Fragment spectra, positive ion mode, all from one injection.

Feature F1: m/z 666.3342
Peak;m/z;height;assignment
1;203.180;100;C15H23+
2;205.048;72;
3;93.071;60;C7H9+
4;109.102;52;C8H13+
5;147.118;48;C11H15+
6;95.086;41;C7H11+
7;121.102;40;C9H13+
8;119.086;38;C9H11+
9;105.070;34;C8H9+
10;107.086;32;C8H11+
11;135.117;30;C10H15+
12;81.071;29;C6H9+
13;85.029;26;C4H5O2+
14;204.183;23;
C30H52NO15+; most likely C30H48O15 as [M+NH4]+. No structure assigned. Eluted at 746 s.

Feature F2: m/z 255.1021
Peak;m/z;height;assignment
1;255.102;100;precursor
2;197.097;32;C14H13O+ (loss of C2H2O2)
3;179.086;18;C14H11+ (loss of C2H4O3)
4;207.081;17;
5;95.086;14;
6;237.149;8;
7;67.055;6;C5H7+ (loss of C11H8O3)
8;219.138;6;
9;81.071;5;C6H9+ (loss of C10H6O3)
10;182.073;5;C13H10O+•
11;93.071;5;C7H9+ (loss of C9H6O3)
12;198.100;5;
13;79.055;4;C6H7+ (loss of C10H8O3)
14;178.078;4;C14H10+•
Composition C16H15O3+; not identified further. Eluted at 760 s.

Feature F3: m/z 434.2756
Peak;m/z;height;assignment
1;219.175;100;C15H23O+
2;81.071;96;C6H9+
3;135.117;78;C10H15+
4;237.186;72;C15H25O2+ (loss of C6H15NO6)
5;143.107;70;C8H15O2+
6;125.097;64;C8H13O+
7;107.086;62;C8H11+
8;145.102;61;C11H13+
9;133.102;57;C10H13+
10;161.133;56;C12H17+
11;105.071;51;C8H9+
12;93.071;50;C7H9+
13;201.164;45;C15H21+
14;109.102;42;C8H13+
C21H40NO8+; most likely C21H36O8 as [M+NH4]+. No structure assigned. Eluted at 755 s.

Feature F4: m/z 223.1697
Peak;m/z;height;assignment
1;93.071;100;C7H9+ (loss of C7H14O2)
2;165.055;55;
3;79.055;37;C6H7+ (loss of C8H16O2)
4;121.066;33;C8H9O+ (loss of C6H14O)
5;95.086;30;C7H11+ (loss of C7H12O2)
6;121.102;28;C9H13+ (loss of C5H10O2)
7;223.170;28;precursor
8;67.055;24;C5H7+ (loss of C9H16O2)
9;81.071;24;C6H9+ (loss of C8H14O2)
10;107.086;23;C8H11+ (loss of C6H12O2)
11;91.055;20;C7H7+ (loss of C7H16O2)
12;109.102;18;C8H13+ (loss of C6H10O2)
13;205.160;17;C14H21O+ (loss of H2O)
14;163.149;16;C12H19+ (loss of C2H4O2)
Composition C14H23O2+; not identified further. Eluted at 745 s.

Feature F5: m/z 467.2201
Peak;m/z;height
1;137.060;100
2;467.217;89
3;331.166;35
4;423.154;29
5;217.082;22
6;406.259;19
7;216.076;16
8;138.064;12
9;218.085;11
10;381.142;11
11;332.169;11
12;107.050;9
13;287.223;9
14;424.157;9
No annotation. Eluted at 750 s.

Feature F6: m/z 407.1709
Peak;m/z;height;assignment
1;245.118;100;C15H17O3+ (loss of C6H10O5)
2;121.065;57;C8H9O+
3;151.076;31;C9H11O2+
4;137.060;24;C8H9O2+
5;246.121;16;
6;85.029;14;C4H5O2+
7;93.071;8;C7H9+
8;107.050;7;C7H7O+
9;269.118;7;C17H17O3+ (loss of C4H10O5)
10;122.069;6;
11;311.129;4;
12;91.055;4;
13;97.029;3;
14;161.060;3;
C21H27O8+; most likely C21H26O8 as [M+H]+. No structure assigned. Eluted at 761 s.

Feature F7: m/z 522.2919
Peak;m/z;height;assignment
1;221.191;100;C15H25O+
2;135.117;73;C10H15+
3;81.071;64;C6H9+
4;119.086;55;C9H11+
5;203.180;55;C15H23+
6;133.102;30;C10H13+
7;107.086;29;C8H11+
8;105.071;28;C8H9+
9;84.081;24;
10;109.102;23;C8H13+
11;93.071;23;C7H9+
12;147.117;21;C11H15+
13;127.112;20;C8H15O+
14;222.194;20;
Composition C24H44NO11+; not identified further. Eluted at 743 s.

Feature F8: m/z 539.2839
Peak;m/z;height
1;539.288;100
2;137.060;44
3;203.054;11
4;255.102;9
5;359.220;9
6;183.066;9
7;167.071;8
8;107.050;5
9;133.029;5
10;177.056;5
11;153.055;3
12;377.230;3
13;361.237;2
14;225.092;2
No confident match or formula. Eluted at 759 s.

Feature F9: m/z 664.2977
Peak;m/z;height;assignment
1;191.071;100;C11H11O3+
2;73.029;68;C3H5O2+
3;419.172;47;C22H27O8+
4;181.050;37;C9H9O4+
5;209.081;37;C11H13O4+
6;163.076;18;C10H11O2+
7;131.050;18;C9H7O+
8;401.162;16;C22H25O7+
9;167.071;15;C9H11O3+
10;149.060;13;C9H9O2+
11;420.176;10;
12;177.055;10;C10H9O3+
13;192.074;10;
14;193.086;9;C11H13O3+
C33H46NO13+; most likely C33H42O13 as [M+NH4]+. No structure assigned. Eluted at 757 s.

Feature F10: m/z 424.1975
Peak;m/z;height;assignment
1;245.118;100;C15H17O3+ (loss of C6H13NO5)
2;121.065;40;C8H9O+
3;151.076;25;C9H11O2+
4;246.121;21;
5;137.060;19;C8H9O2+
6;85.029;11;C4H5O2+
7;122.069;4;
8;93.071;4;
9;107.050;3;
10;97.029;3;
11;152.079;2;
12;145.050;2;
13;69.034;2;
14;269.118;2;
C21H30NO8+; most likely C21H26O8 as [M+NH4]+. No structure assigned. Likely class: Stilbenes. Eluted at 760 s.

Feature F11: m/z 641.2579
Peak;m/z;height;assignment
1;641.259;100;precursor
2;189.053;74;C9H10NaO3+
3;444.177;19;C22H29NaO8+•
4;190.058;12;
5;429.154;7;C21H26NaO8+
6;445.181;7;
7;430.157;3;
8;107.050;2;
9;111.042;2;
10;356.124;1;
11;207.064;1;
12;137.060;1;
13;263.090;1;
14;191.065;1;
C32H42NaO12+; most likely C32H42O12 as [M+Na]+. No structure assigned. Eluted at 739 s.
Ranked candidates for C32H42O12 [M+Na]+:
COc1cc(C(O)C(CO)Oc2c(OC)cc(CC(CO)C(CO)Cc3cc(OC)c(O)c(OC)c3)cc2OC)ccc1O (in silico), p=0.19
something else, p=0.81

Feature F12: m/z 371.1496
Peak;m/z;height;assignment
1;371.152;100;precursor
2;181.050;47;C9H9O4+ (loss of C12H14O2)
3;167.071;31;C9H11O3+
4;353.140;28;C21H21O5+ (loss of H2O)
5;189.092;18;C12H13O2+ (loss of C9H10O4)
6;321.113;18;C20H17O4+ (loss of CH6O2)
7;129.071;12;C10H9+
8;157.066;10;C11H9O+
9;354.144;9;
10;221.080;9;
11;289.086;8;
12;261.093;8;C18H13O2+ (loss of C3H10O4)
13;161.061;8;C10H9O2+
14;107.050;8;C7H7O+
The ion is best explained as C21H23O6+. Eluted at 745 s.

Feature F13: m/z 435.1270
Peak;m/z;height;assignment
1;435.128;100;precursor
2;391.138;14;C18H24NaO8+ (loss of CO2)
3;349.127;4;
4;392.141;3;
5;271.043;2;
6;227.053;2;C8H12NaO6+
7;186.066;1;C10H11NaO2+•
8;350.130;1;
9;167.032;1;C6H8NaO4+
10;187.073;1;C10H12NaO2+
11;185.043;1;C6H10NaO5+
12;236.107;1;
C19H24NaO10+; most likely C19H24O10 as [M+Na]+. No structure assigned. Eluted at 764 s.
Ranked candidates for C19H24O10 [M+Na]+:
C=CCc1ccc(OC2OC(COC(=O)CC(=O)O)C(O)C(O)C2O)c(OC)c1, p=0.45
something else, p=0.55

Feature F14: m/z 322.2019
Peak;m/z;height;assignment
1;322.202;100;precursor
2;304.192;59;C18H26NO3+ (loss of H2O)
3;276.197;15;C17H26NO2+ (loss of CH2O2)
4;305.200;12;C18H27NO3+•
5;178.087;11;C10H12NO2+ (loss of C8H16O2)
6;127.040;7;C6H7O3+ (loss of C12H21NO)
7;286.180;5;
8;206.118;5;C12H16NO2+ (loss of C6H12O2)
9;179.094;5;
10;137.060;5;C8H9O2+ (loss of C10H19NO2)
11;81.070;4;C6H9+
12;291.101;4;
13;160.076;4;C10H10NO+ (loss of C8H18O3)
14;258.186;3;C17H24NO+ (loss of CH2O2 + H2O)
Composition C18H28NO4+; not identified further. Eluted at 756 s.

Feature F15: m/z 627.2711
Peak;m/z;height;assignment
1;177.055;100;C10H9O3+
2;314.139;90;C18H20NO4+
3;121.065;45;C8H9O+
4;145.029;37;C9H5O2+
5;315.143;19;
6;178.059;11;
7;93.071;5;C7H9+
8;117.034;4;C8H5O+
9;122.069;4;
10;146.032;3;
11;149.060;2;
12;91.055;2;
13;103.055;2;
14;89.039;1;
Composition C36H39N2O8+; not identified further. Eluted at 752 s.

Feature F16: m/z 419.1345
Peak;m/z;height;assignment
1;223.061;100;C11H11O5+ (loss of C10H12O4)
2;151.039;44;C8H7O3+
3;163.039;22;C9H7O3+
4;195.066;21;C10H11O4+
5;178.063;16;C10H10O3+•
6;224.064;14;
7;181.050;13;C9H9O4+
8;91.055;11;C7H7+
9;196.073;11;C10H12O4+•
10;135.045;10;C8H7O2+
11;225.076;8;C11H13O5+ (loss of C10H10O4)
12;153.055;8;C8H9O3+
13;208.074;8;
14;68.998;7;C3HO2+
Composition C21H23O9+; not identified further. Eluted at 741 s.

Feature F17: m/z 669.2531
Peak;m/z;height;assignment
1;669.254;100;precursor
2;189.053;21;C9H10NaO3+
3;442.161;10;
4;427.138;7;C21H24NaO8+
5;443.165;4;
6;205.048;3;C9H10NaO4+
7;190.057;2;
8;428.138;1;
9;175.038;1;
10;455.163;1;
11;137.061;1;
12;85.029;1;
13;203.071;1;
14;175.969;1;
C33H42NaO13+; most likely C33H42O13 as [M+Na]+. No structure assigned. Eluted at 758 s.
Ranked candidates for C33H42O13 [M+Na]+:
COc1cc(CC2COC(c3cc(OC)c(OC(CO)C(O)c4cc(OC)c(O)c(OC)c4)c(OC)c3)C2CO)cc(OC)c1O (in silico), p=0.13
something else, p=0.87

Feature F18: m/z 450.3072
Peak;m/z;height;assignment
1;120.066;100;C4H10NO3+
2;74.061;54;C3H8NO+
3;102.056;44;C4H8NO2+
4;396.276;40;C22H38NO5+ (loss of 3 H2O)
5;397.279;14;
6;56.050;11;C3H6N+
7;277.217;11;
8;378.265;10;C22H36NO4+ (loss of H8O4)
9;432.296;8;
10;414.286;8;
11;81.071;5;C6H9+
12;95.086;5;C7H11+
13;93.071;4;C7H9+
14;121.070;4;
C22H44NO8+; most likely C22H43NO8 as [M+H]+. No structure assigned. Eluted at 762 s.
Ranked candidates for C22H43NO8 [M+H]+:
CCCCCC(O)C(O)CC(O)C(O)CCCCCCCC(=O)NC(C(=O)O)C(C)O (in silico), p=0.12
something else, p=0.88

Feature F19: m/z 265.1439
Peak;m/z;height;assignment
1;131.050;100;C9H7O+ (loss of C6H14O3)
2;247.133;23;
3;81.071;21;C6H9+ (loss of C9H12O4)
4;95.086;18;C7H11+ (loss of C8H10O4)
5;93.071;15;C7H9+ (loss of C8H12O4)
6;67.055;15;C5H7+ (loss of C10H14O4)
7;109.102;13;C8H13+ (loss of C7H8O4)
8;103.055;13;C8H7+ (loss of C7H14O4)
9;135.081;12;C9H11O+ (loss of C6H10O3)
10;109.065;12;C7H9O+ (loss of C8H12O3)
11;107.086;12;C8H11+ (loss of C7H10O4)
12;165.092;12;C10H13O2+ (loss of C5H8O2)
13;265.144;11;precursor
14;105.070;11;C8H9+ (loss of C7H12O4)
Composition C15H21O4+; not identified further. Eluted at 759 s.

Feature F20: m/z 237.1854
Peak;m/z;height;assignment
1;123.045;100;C7H7O2+ (loss of C8H18)
2;81.071;94;C6H9+ (loss of C9H16O2)
3;133.102;60;C10H13+ (loss of C5H12O2)
4;151.112;48;C10H15O+ (loss of C5H10O)
5;219.175;47;C15H23O+ (loss of H2O)
6;99.081;46;C6H11O+ (loss of C9H14O)
7;93.071;45;C7H9+ (loss of C8H16O2)
8;95.086;41;C7H11+ (loss of C8H14O2)
9;105.071;40;C8H9+ (loss of C7H16O2)
10;127.112;39;C8H15O+ (loss of C7H10O)
11;109.102;39;C8H13+ (loss of C7H12O2)
12;71.050;38;C4H7O+ (loss of C11H18O)
13;107.086;35;C8H11+ (loss of C7H14O2)
14;141.128;34;C9H17O+ (loss of C6H8O)
Composition C15H25O2+; not identified further. Eluted at 744 s.

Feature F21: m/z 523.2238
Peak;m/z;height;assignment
1;107.050;100;C7H7O+
2;188.071;61;C11H10NO2+
3;417.182;38;C25H25N2O4+ (loss of C7H6O)
4;294.113;38;C18H16NO3+
5;130.066;31;C9H8N+
6;400.155;19;C25H22NO4+ (loss of C7H9NO)
7;311.140;19;C18H19N2O3+
8;418.185;13;
9;523.224;13;precursor
10;146.060;11;C9H8NO+
11;295.117;8;
12;234.092;8;C16H12NO+
13;189.075;7;
14;108.053;6;
C32H31N2O5+; most likely C32H30N2O5 as [M+H]+. No structure assigned. Eluted at 763 s.

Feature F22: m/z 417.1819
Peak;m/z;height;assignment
1;107.050;100;C7H7O+
2;188.071;77;C11H10NO2+
3;311.140;41;C18H19N2O3+ (loss of C7H6O)
4;294.113;38;C18H16NO3+ (loss of C7H9NO)
5;146.060;25;C9H8NO+
6;312.143;10;
7;189.075;10;
8;295.117;9;
9;108.053;8;
10;144.081;4;C10H10N+
11;167.071;4;C9H11O3+
12;90.056;4;
13;364.249;4;
14;400.156;4;
C25H25N2O4+; most likely C25H24N2O4 as [M+H]+. No structure assigned. Eluted at 748 s.

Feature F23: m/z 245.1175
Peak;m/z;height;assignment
1;245.117;100;precursor
2;201.092;95;C13H13O2+ (loss of C2H4O)
3;121.065;18;C8H9O+ (loss of C7H8O2)
4;91.055;15;C7H7+ (loss of C8H10O3)
5;202.095;14;
6;142.033;13;
7;227.107;9;
8;151.075;7;C9H11O2+ (loss of C6H6O)
9;107.050;6;C7H7O+ (loss of C8H10O2)
10;93.070;6;C7H9+ (loss of C8H8O3)
11;137.060;5;C8H9O2+ (loss of C7H8O)
12;81.034;5;C5H5O+ (loss of C10H12O2)
13;86.097;4;
14;228.124;3;
Composition C15H17O3+; not identified further. Eluted at 756 s.

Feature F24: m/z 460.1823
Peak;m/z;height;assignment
1;195.102;100;C11H15O3+
2;85.029;60;C4H5O2+
3;127.040;45;C6H7O3+
4;105.019;26;C3H5O4+
5;109.029;24;C6H5O2+
6;97.029;21;C5H5O2+
7;163.076;21;C10H11O2+
8;87.008;20;C3H3O3+
9;145.050;20;C6H9O4+
10;69.034;18;C4H5O+
11;81.034;18;C5H5O+
12;154.063;18;C8H10O3+•
13;159.029;15;C6H7O5+
14;231.051;11;C9H11O7+
C20H30NO11+; most likely C20H26O11 as [M+NH4]+. No structure assigned. Eluted at 748 s.
Ranked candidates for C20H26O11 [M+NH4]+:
C=CCc1cc(OC)c(OC2OC(COC(=O)CC(=O)O)C(O)C(O)C2O)c(OC)c1 (in silico), p=0.11
something else, p=0.89

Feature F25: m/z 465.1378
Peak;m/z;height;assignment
1;465.139;100;precursor
2;216.076;14;C11H13NaO3+•
3;421.148;13;C19H26NaO9+ (loss of CO2)
4;217.084;9;C11H14NaO3+
5;379.138;5;C17H24NaO8+ (loss of C3H2O3)
6;422.153;3;
7;271.043;2;C9H12NaO8+ (loss of C11H14O3)
8;227.053;2;
9;201.053;1;C10H10NaO3+
10;185.042;1;C6H10NaO5+
11;218.088;1;
12;403.139;1;C19H24NaO8+ (loss of CH2O3)
13;380.144;1;
C20H26NaO11+; most likely C20H26O11 as [M+Na]+. No structure assigned. Eluted at 748 s.
Ranked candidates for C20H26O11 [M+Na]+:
CC=Cc1cc(OC)c(OC2OC(COC(=O)CC(=O)O)C(O)C(O)C2O)c(OC)c1 (in silico), p=0.18
something else, p=0.82

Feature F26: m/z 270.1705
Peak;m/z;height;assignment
1;121.065;100;C8H9O+ (loss of C6H15NO3)
2;138.092;27;C8H12NO+ (loss of C6H12O3)
3;252.160;21;C14H22NO3+ (loss of H2O)
4;122.069;10;
5;93.071;8;C7H9+ (loss of C7H15NO4)
6;225.103;7;
7;69.071;6;C5H9+
8;164.071;4;
9;91.055;4;C7H7+ (loss of C7H17NO4)
10;234.149;4;
11;253.162;4;
12;126.056;3;
13;103.055;3;
14;114.092;3;
C14H24NO4+; most likely C14H23NO4 as [M+H]+. No structure assigned. Eluted at 752 s.

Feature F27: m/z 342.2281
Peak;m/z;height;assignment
1;83.050;100;C5H7O+
2;261.127;39;
3;137.060;27;C8H9O2+
4;95.086;19;C7H11+
5;307.191;17;
6;324.219;15;C18H30NO4+ (loss of H2O)
7;325.108;15;
8;106.050;14;C3H8NO3+
9;81.071;14;C6H9+
10;289.180;13;
11;93.071;13;C7H9+
12;133.029;13;C8H5O2+
13;107.050;12;C7H7O+
14;79.055;11;C6H7+
Composition C18H32NO5+; not identified further. Eluted at 746 s.

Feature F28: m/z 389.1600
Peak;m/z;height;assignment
1;181.050;100;C9H9O4+
2;371.150;69;C21H23O6+ (loss of H2O)
3;189.091;42;C12H13O2+
4;137.060;40;C8H9O2+
5;167.071;40;C9H11O3+
6;389.161;38;precursor
7;157.065;23;C11H9O+
8;155.071;19;C8H11O3+
9;131.050;18;C9H7O+
10;372.153;17;
11;177.055;15;C10H9O3+
12;129.071;13;C10H9+
13;149.060;13;C9H9O2+
14;163.075;12;
Composition C21H25O7+; not identified further. Eluted at 757 s.

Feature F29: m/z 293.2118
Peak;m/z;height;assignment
1;293.212;100;precursor
2;275.201;82;C18H27O2+ (loss of H2O)
3;93.071;40;C7H9+
4;107.086;38;C8H11+ (loss of C10H18O3)
5;81.071;34;C6H9+
6;95.086;29;C7H11+ (loss of C11H18O3)
7;109.065;27;C7H9O+ (loss of C11H20O2)
8;276.203;27;
9;69.071;24;C5H9+
10;79.055;24;C6H7+
11;67.055;23;C5H7+
12;105.071;21;C8H9+ (loss of C10H20O3)
13;121.102;21;C9H13+ (loss of C9H16O3)
14;119.086;19;C9H11+ (loss of C9H18O3)
Composition C18H29O3+; not identified further. Likely class: Fatty Acyls. Eluted at 760 s.

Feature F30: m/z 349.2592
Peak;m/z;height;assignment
1;81.071;100;C6H9+
2;107.050;96;C7H7O+
3;107.086;53;C8H11+
4;277.217;52;C18H29O2+ (loss of H8O4)
5;93.071;52;C7H9+
6;109.102;45;C8H13+
7;137.060;39;C8H9O2+
8;295.227;39;
9;106.050;38;
10;131.086;37;C10H11+
11;105.070;36;C8H9+
12;332.187;35;
13;79.055;35;C6H7+
14;161.132;31;C12H17+ (loss of C6H20O6)
C18H37O6+; most likely C18H36O6 as [M+H]+. No structure assigned. Eluted at 743 s.

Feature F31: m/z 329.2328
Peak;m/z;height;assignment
1;125.097;100;C8H13O+
2;293.212;64;C18H29O3+ (loss of 2 H2O)
3;311.223;60;C18H31O4+ (loss of H2O)
4;275.202;50;C18H27O2+ (loss of 3 H2O)
5;81.071;34;C6H9+
6;107.086;34;C8H11+
7;98.985;31;
8;93.071;30;C7H9+
9;95.086;24;C7H11+
10;67.055;22;C5H7+
11;79.055;20;C6H7+
12;121.102;19;C9H13+
13;294.216;19;
14;83.050;18;C5H7O+
Composition C18H33O5+; not identified further. Eluted at 747 s.

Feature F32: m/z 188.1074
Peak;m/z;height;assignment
1;105.071;100;C8H9+ (loss of C4H5NO)
2;188.108;31;precursor
3;160.112;21;C11H14N+ (loss of CO)
4;81.034;17;C5H5O+ (loss of C7H9N)
5;106.074;13;
6;97.102;9;
7;125.097;8;
8;170.082;7;
9;128.071;7;
10;133.102;6;C10H13+ (loss of C2HNO)
11;84.045;6;C4H6NO+ (loss of C8H8)
12;119.086;5;C9H11+ (loss of C3H3NO)
13;107.086;5;C8H11+ (loss of C4H3NO)
14;147.117;5;
Composition C12H14NO+; not identified further. Eluted at 739 s.

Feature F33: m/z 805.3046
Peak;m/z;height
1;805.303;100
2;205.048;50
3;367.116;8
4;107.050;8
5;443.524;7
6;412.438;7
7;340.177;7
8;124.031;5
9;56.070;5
Not annotated. Eluted at 747 s.

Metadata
Species: Cyrtopodium glutiniferum
MS platform: Q Exactive Plus
Preparation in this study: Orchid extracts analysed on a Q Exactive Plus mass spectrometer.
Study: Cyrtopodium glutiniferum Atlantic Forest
